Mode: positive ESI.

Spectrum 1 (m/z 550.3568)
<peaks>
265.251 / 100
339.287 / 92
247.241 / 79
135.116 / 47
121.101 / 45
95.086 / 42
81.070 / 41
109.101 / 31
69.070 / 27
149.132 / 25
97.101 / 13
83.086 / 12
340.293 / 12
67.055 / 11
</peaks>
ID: Likely formula C27H48O10 ([M+NH4]+, ion C27H52NO10+). Estimated probability 0.97. RT 633 s.
Annotated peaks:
  67.055: C5H7+
  69.070: C5H9+
  81.070: C6H9+
  83.086: C6H11+
  95.086: C7H11+
  97.101: C7H13+
  109.101: C8H13+
  121.101: C9H13+
  135.116: C10H15+
  149.132: C11H17+
  247.241: C18H31+
  265.251: C18H33O+
Chance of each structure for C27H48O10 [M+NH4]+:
  CCCCCCCCC=CCCCCCCCC(=O)OCC(O)COC1OC(C(=O)O)C(O)C(O)C1O (in silico), p=0.06
  CCCCCCCCC=CCCCCCCCC(=O)OCC(CO)OC1OC(C(=O)O)C(O)C(O)C1O (in silico), p=0.06
  something else, p=0.88

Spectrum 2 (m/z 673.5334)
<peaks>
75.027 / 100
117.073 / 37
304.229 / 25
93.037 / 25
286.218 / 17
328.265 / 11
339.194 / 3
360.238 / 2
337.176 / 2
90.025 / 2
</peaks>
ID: No annotation. RT 642 s.

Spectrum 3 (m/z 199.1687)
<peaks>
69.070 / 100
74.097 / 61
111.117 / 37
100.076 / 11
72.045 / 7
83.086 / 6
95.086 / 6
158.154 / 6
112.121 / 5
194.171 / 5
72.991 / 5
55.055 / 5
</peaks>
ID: Likely formula C12H22O2 ([M+H]+, ion C12H23O2+). Estimated probability 0.96. RT 641 s.
Annotated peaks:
  55.055: C4H7+ (C8H16O2 lost)
  69.070: C5H9+ (C7H14O2 lost)
  83.086: C6H11+ (C6H12O2 lost)
  95.086: C7H11+ (C5H12O2 lost)
  111.117: C8H15+ (C4H8O2 lost)

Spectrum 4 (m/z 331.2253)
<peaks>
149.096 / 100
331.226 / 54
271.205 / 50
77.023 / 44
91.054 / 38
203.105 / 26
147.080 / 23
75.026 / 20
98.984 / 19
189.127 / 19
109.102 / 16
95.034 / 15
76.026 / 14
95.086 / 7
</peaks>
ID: Likely formula C21H30O3 ([M+H]+, ion C21H31O3+). Estimated probability 0.90. RT 643 s.
Annotated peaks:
  77.023: C2H5O3+
  91.054: C7H7+
  95.086: C7H11+
  109.102: C8H13+
  147.080: C10H11O+ (C11H20O2 lost)
  149.096: C10H13O+ (C11H18O2 lost)
  189.127: C13H17O+ (C8H14O2 lost)
  271.205: C19H27O+ (C2H4O2 lost)
  331.226: precursor
Chance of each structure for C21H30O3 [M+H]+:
  Totarol-19-Carboxylic Acid, Methyl Ester, COC(=O)C1(C)CCCC2(C)c3ccc(O)c(C(C)C)c3CCC12, p=0.07
  COC(=O)C1(C)CCCC2(C)c3cc(O)cc(C(C)C)c3CCC12, p=0.05
  something else, p=0.88

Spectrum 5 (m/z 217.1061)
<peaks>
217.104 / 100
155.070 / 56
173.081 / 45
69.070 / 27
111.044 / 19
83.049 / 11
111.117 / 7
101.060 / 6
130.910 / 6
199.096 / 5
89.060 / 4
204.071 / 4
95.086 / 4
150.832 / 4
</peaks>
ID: No annotation. RT 633 s.

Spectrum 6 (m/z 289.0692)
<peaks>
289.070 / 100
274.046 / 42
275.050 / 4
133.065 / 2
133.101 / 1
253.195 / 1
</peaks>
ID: Composition C15H13O6+; not identified further. Likely class: Benzopyrans. Estimated probability 1.00. RT 634 s.
Annotated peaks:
  274.046: C14H10O6+•
  289.070: precursor

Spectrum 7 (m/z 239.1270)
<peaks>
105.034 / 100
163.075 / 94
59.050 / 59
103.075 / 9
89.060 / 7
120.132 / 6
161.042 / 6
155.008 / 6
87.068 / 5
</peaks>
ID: Likely formula C13H18O4 ([M+H]+, ion C13H19O4+). Estimated probability 0.99. RT 635 s.
Annotated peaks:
  59.050: C3H7O+ (C10H12O3 lost)
  89.060: C4H9O2+ (C9H10O2 lost)
  103.075: C5H11O2+ (C8H8O2 lost)
  105.034: C7H5O+ (C6H14O3 lost)
  163.075: C10H11O2+ (C3H8O2 lost)
Chance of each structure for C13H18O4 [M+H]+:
  2-[2-(2-methoxyethoxy)ethoxy]-1-phenylethanone, COCCOCCOCC(=O)c1ccccc1, p=0.14
  1-(2-hydroxypropoxy)propan-2-yl benzoate, CC(O)COCC(C)OC(=O)c1ccccc1, p=0.09
  something else, p=0.77

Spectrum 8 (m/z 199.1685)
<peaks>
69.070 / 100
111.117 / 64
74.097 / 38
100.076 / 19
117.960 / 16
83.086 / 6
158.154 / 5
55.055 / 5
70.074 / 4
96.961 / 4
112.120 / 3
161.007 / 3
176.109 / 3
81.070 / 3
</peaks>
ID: Likely formula C12H22O2 ([M+H]+, ion C12H23O2+). Estimated probability 0.96. RT 630 s.
Annotated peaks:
  55.055: C4H7+ (C8H16O2 lost)
  69.070: C5H9+ (C7H14O2 lost)
  83.086: C6H11+ (C6H12O2 lost)
  111.117: C8H15+ (C4H8O2 lost)

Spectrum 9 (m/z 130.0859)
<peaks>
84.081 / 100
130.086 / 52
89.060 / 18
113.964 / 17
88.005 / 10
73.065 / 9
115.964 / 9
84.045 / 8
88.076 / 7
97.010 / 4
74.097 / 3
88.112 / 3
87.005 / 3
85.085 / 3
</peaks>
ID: Likely formula C6H11NO2 ([M+H]+, ion C6H12NO2+). Likely class: Carboxylic acids and derivatives. Estimated probability 0.98. RT 629 s.
Annotated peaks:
  73.065: C4H9O+ (C2H3NO lost)
  84.045: C4H6NO+ (C2H6O lost)
  84.081: C5H10N+ (CH2O2 lost)
  88.076: C4H10NO+ (C2H2O lost)
  89.060: C4H9O2+ (C2H3N lost)
  130.086: precursor
Chance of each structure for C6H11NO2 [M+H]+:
  Pipecolic acid, O=C(O)C1CCCCN1, p=0.19
  cycloleucine, NC1(C(=O)O)CCCC1, p=0.07
  N-Methyl-L-proline, CN1CCCC1C(=O)O, p=0.04
  2-iminohexanoic acid, CCCCC(=N)C(=O)O, p=0.04
  something else, p=0.66

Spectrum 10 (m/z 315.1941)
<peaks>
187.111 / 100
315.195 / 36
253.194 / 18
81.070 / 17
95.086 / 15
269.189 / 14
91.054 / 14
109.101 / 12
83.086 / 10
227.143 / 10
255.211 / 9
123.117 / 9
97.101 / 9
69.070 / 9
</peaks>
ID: Composition C20H27O3+; not identified further. Estimated probability 1.00. RT 637 s.
Annotated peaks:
  69.070: C5H9+
  81.070: C6H9+
  83.086: C6H11+
  91.054: C7H7+
  95.086: C7H11+
  97.101: C7H13+
  109.101: C8H13+
  123.117: C9H15+ (C11H12O3 lost)
  187.111: C13H15O+ (C7H12O2 lost)
  227.143: C16H19O+ (C4H8O2 lost)
  253.194: C19H25+ (CH2O3 lost)
  269.189: C19H25O+ (CH2O2 lost)
  315.195: precursor

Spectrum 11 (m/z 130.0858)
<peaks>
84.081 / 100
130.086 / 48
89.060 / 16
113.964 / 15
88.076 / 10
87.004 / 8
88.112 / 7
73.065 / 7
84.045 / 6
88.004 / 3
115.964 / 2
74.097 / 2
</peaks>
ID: Likely formula C6H11NO2 ([M+H]+, ion C6H12NO2+). Likely class: Carboxylic acids and derivatives. Estimated probability 0.98. RT 639 s.
Annotated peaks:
  73.065: C4H9O+ (C2H3NO lost)
  84.045: C4H6NO+ (C2H6O lost)
  84.081: C5H10N+ (CH2O2 lost)
  88.076: C4H10NO+ (C2H2O lost)
  89.060: C4H9O2+ (C2H3N lost)
  130.086: precursor
Chance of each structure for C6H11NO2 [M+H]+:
  Pipecolic acid, O=C(O)C1CCCCN1, p=0.19
  cycloleucine, NC1(C(=O)O)CCCC1, p=0.07
  N-Methyl-L-proline, CN1CCCC1C(=O)O, p=0.04
  2-iminohexanoic acid, CCCCC(=N)C(=O)O, p=0.04
  something else, p=0.66

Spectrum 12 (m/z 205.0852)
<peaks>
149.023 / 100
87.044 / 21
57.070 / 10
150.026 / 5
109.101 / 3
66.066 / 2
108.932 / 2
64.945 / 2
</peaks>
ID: Composition C12H13O3+; not identified further. Estimated probability 1.00. RT 641 s.
Annotated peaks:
  57.070: C4H9+ (C8H4O3 lost)
  87.044: C4H7O2+ (C8H6O lost)
  149.023: C8H5O3+ (C4H8 lost)

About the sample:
The study covers: Bacteria, Fungi
Instrument: Q Exactive Plus
Study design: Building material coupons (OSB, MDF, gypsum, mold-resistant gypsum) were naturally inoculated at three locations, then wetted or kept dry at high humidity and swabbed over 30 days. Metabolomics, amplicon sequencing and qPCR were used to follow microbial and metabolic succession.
Material: building material coupon swab
Setting: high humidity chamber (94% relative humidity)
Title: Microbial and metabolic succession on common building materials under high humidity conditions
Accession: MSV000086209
